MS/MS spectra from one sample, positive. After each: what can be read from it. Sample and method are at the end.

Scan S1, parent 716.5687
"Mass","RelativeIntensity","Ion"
"247.242","4.5","C18H31+"
"252.268","21.0","C17H34N+"
"253.272","4.8",""
"264.268","100.0","C18H34N+"
"265.271","18.5",""
"266.283","3.2",""
"272.257","4.5","C16H34NO2+"
"282.279","15.1","C18H36NO+"
"283.286","2.5",""
"506.494","9.5","C33H64NO2+"
"507.499","3.6",""
"518.493","30.5","C34H64NO2+"
"519.497","10.1",""
"520.503","6.2",""
"536.504","19.6","C34H66NO3+"
"537.505","8.8",""
"698.558","7.1","C40H76NO8+ (H2O lost)"
"699.560","2.9",""
"700.566","2.0",""
Annotation: Ion C40H78NO9+, likely [M+H]+ of C40H77NO9; structure open. Class: Sphingolipids. Retention 9.8 min.

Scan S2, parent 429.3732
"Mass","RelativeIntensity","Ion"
"95.085","13.6","C7H11+"
"105.069","7.1","C8H9+"
"107.087","7.5","C8H11+"
"119.084","6.1",""
"121.102","11.4","C9H13+"
"135.118","7.7","C10H15+"
"137.097","7.9","C9H13O+"
"147.119","6.9",""
"149.096","58.3","C10H13O+"
"159.082","8.2","C11H11O+"
"163.112","25.9","C11H15O+"
"165.090","100.0","C10H13O2+"
"166.097","7.7",""
"173.131","15.1",""
"175.109","6.5",""
"177.089","52.5","C11H13O2+"
"177.127","13.2","C12H17O+"
"178.096","11.0",""
"179.106","64.0","C11H15O2+"
"187.108","8.1",""
"191.106","54.1","C12H15O2+"
"192.113","5.9",""
"205.121","39.4","C13H17O2+"
"206.125","8.3",""
"219.136","20.4","C14H19O2+"
"233.152","9.4","C15H21O2+"
"247.171","6.7","C16H23O2+"
"429.371","84.1","precursor"
Annotation: Composition C29H49O2+; not identified further. Class: Prenol lipids. Retention 10.1 min.
Possible structures for C29H48O2 [M+H]+ (probability): C=C(C)CCCC(C)CCCC(C)CCCC1(C)CCc2c(C)c(O)c(C)c(C)c2O1 (0.36) | CC(=CCC1=C(C)C(=O)C(C)=C(C)C1=O)CCCC(C)CCCC(C)CCCC(C)C (0.08) | not listed (0.56)

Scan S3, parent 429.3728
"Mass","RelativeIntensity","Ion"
"109.103","2.3",""
"121.102","2.7",""
"135.080","2.7",""
"137.096","4.2","C9H13O+"
"149.096","15.8","C10H13O+"
"151.075","4.1","C9H11O2+"
"163.112","14.7","C11H15O+"
"165.090","100.0","C10H13O2+"
"166.094","8.3",""
"167.072","3.6",""
"173.131","3.4",""
"175.112","4.5","C12H15O+"
"177.090","19.4","C11H13O2+"
"179.107","9.1","C11H15O2+"
"180.110","2.2",""
"187.111","4.9","C13H15O+"
"191.106","16.8","C12H15O2+"
"201.127","4.0","C14H17O+"
"205.121","16.2","C13H17O2+"
"206.125","2.5",""
"215.141","2.8",""
"219.137","10.4","C14H19O2+"
"220.139","2.2",""
"233.154","5.4","C15H21O2+"
"247.169","2.4",""
"275.200","3.2",""
"289.214","2.3",""
"429.373","23.3","precursor"
Annotation: Composition C29H49O2+; not identified further. Retention 10.2 min.
Possible structures (probability): Cc1c(C)c2c(c(C)c1O)C=CC(C)(CCCC(C)CCCC(C)CCCC(C)C)O2 as [M+H]+ (0.12) | Tocopherylquinone, CC1=C(C)C(=O)C(CCC(C)(O)CCCC(C)CCCC(C)CCCC(C)C)=C(C)C1=O as [M+H-H2O]+ (0.09) | Cc1c(C)c2c(c(C)c1O)CCC(C)(CCCC(C)CCCC(C)CCCC(C)(C)O)O2 as [M+H-H2O]+ (0.04) | 13-hydroxy-alpha-tocopherol, Cc1c(C)c2c(c(C)c1O)CCC(C)(CCCC(C)CCCC(C)CCCC(C)CO)O2 as [M+H-H2O]+ (0.03) | not listed (0.72)

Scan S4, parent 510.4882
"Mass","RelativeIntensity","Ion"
"208.204","3.0",""
"224.236","2.5",""
"236.236","27.0","C16H30N+"
"237.239","4.1",""
"252.268","13.7","C17H34N+"
"253.271","2.1",""
"254.248","4.2","C16H32NO+"
"264.268","100.0","C18H34N+"
"265.271","22.2",""
"282.279","16.1","C18H36NO+"
"283.281","3.7",""
Annotation: Head-group and chain ions give ceramide: Cer 18:1;O2/14:0, C32H63NO3, [M+H]+. Retention 10.3 min.

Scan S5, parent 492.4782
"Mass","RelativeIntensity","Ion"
"149.062","2.6",""
"189.090","2.6",""
"208.207","2.9",""
"211.207","2.2",""
"224.238","7.7","C15H30N+"
"236.237","21.8","C16H30N+"
"237.236","5.2",""
"252.268","13.4","C17H34N+"
"253.274","4.2",""
"254.245","4.1",""
"264.268","100.0","C18H34N+"
"265.273","21.1",""
"282.279","15.2","C18H36NO+"
"283.276","2.2",""
"291.805","2.6",""
"308.809","2.5",""
"309.818","3.9",""
"318.788","6.9",""
"336.799","10.3",""
"337.809","2.9",""
"343.822","2.5",""
"354.810","5.9",""
"363.789","4.4",""
"379.805","3.1",""
"381.799","9.6",""
"408.782","3.8",""
"424.801","2.7",""
"426.798","10.9",""
Annotation: Level 3: Cer 18:1;O2/14:0 | C32H63NO3 | [M+H-H2O]+. Retention 10.3 min.

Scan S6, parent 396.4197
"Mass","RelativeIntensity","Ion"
"88.075","2.2","C4H10NO+"
"144.138","10.8","C8H18NO+"
"145.140","1.7",""
"172.167","2.4",""
"200.202","2.2","C12H26NO+"
"284.299","1.6",""
"337.111","2.1",""
"396.420","100.0","precursor"
Annotation: Ion C26H54NO+, likely [M+H]+ of C26H53NO; structure open. Retention 10.4 min.
Possible structures for C26H53NO [M+H]+ (probability): N-octadecyloctanamide, CCCCCCCCCCCCCCCCCCNC(=O)CCCCCCC (0.44) | 16-methyl-N-octylheptadecanamide, CCCCCCCCNC(=O)CCCCCCCCCCCCCCC(C)C (0.20) | N,N-dibutyloctadecanamide, CCCCCCCCCCCCCCCCCC(=O)N(CCCC)CCCC (0.03) | not listed (0.33)

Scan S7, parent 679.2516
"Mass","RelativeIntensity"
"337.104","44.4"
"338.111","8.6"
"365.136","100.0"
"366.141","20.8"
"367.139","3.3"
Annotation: Unassigned. Retention 10.4 min.

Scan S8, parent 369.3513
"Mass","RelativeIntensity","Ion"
"81.071","19.2","C6H9+"
"83.087","9.8","C6H11+"
"93.070","16.6","C7H9+"
"95.086","31.5","C7H11+"
"105.071","21.9","C8H9+"
"107.086","18.6","C8H11+"
"109.101","45.7","C8H13+"
"119.086","21.2","C9H11+"
"121.101","22.3","C9H13+"
"123.117","16.2","C9H15+"
"133.101","31.8","C10H13+"
"135.117","36.3","C10H15+"
"145.101","10.7","C11H13+"
"147.117","100.0","C11H15+"
"148.121","11.1",""
"149.132","22.0","C11H17+"
"159.117","12.1","C12H15+"
"161.132","72.3","C12H17+"
"162.136","7.9",""
"175.148","27.9","C13H19+"
"187.148","7.7","C14H19+"
"189.162","9.6","C14H21+"
"201.162","15.0","C15H21+"
"215.179","17.3","C16H23+"
"229.195","8.7","C17H25+"
"243.210","8.1","C18H27+"
"259.242","8.0","C19H31+"
"369.351","40.2","precursor"
Annotation: Composition C27H45+; not identified further. Retention 10.5 min.

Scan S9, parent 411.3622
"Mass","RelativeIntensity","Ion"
"81.070","14.1","C6H9+"
"95.086","5.2","C7H11+"
"97.065","13.3","C6H9O+"
"107.049","6.6","C7H7O+"
"107.087","3.8","C8H11+"
"109.065","17.0","C7H9O+"
"109.100","5.0","C8H13+"
"121.100","6.8","C9H13+"
"135.116","5.7","C10H15+"
"149.136","3.9",""
"157.100","6.5","C12H13+"
"411.364","100.0","precursor"
Annotation: Ion C29H47O+, likely [M+H]+ of C29H46O; structure open. Retention 10.7 min.
Possible structures for C29H46O [M+H]+ (probability): Stigmasta-4,22-dien-3-one, CCC(C=CC(C)C1CCC2C3CCC4=CC(=O)CCC4(C)C3CCC12C)C(C)C (0.30) | C=C(CCC(C)C1CCC2C3CCC4=CC(=O)CCC4(C)C3CCC12C)C(C)(C)C (0.05) | CCC(=CCC(C)C)C(C)C1CCC2C3CCC4=CC(=O)CCC4(C)C3CCC12C (0.04) | C=C(C)C(C)(C)CCC(C)C1CCC2C3CCC4=CC(=O)CCC4(C)C3CCC12C (0.03) | C=C(CCC(C)C1CCC2C3CCC4=CC(=O)CCC4(C)C3CCC12C)C(C)CC (0.03) | not listed (0.55)

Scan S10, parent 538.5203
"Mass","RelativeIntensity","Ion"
"236.237","13.1","C16H30N+"
"252.269","11.1","C17H34N+"
"253.272","2.1",""
"264.268","100.0","C18H34N+"
"265.272","23.6",""
"282.278","17.6","C18H36NO+"
"283.283","2.8",""
"336.802","4.0",""
"381.800","3.5",""
"426.796","3.7",""
"489.805","2.1",""
"520.512","3.9",""
Annotation: [M+H]+ of Cer 18:1;O2/16:0, C34H67NO3 (rule-based lipid annotation). Retention 10.8 min.

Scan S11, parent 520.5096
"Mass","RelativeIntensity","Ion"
"236.237","11.5","C16H30N+"
"237.238","2.7",""
"252.268","13.8","C17H34N+"
"253.272","3.7",""
"256.266","2.3",""
"264.217","2.7",""
"264.268","100.0","C18H34N+"
"265.272","25.7",""
"282.279","17.0","C18H36NO+"
"283.283","2.7",""
Annotation: Fragments are those of a ceramide. Mass fits Cer 18:1;O2/16:0, C34H67NO3, as [M+H-H2O]+. Retention 10.8 min.

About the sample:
Species: Homo sapiens
MS platform: maXis
Preparation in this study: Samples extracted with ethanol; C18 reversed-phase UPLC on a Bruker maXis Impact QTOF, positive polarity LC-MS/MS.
Method: C18 RP-UPLC maXis Impact positive mode
Clinical group: healthy late preterm infant
Material: feces
Keywords: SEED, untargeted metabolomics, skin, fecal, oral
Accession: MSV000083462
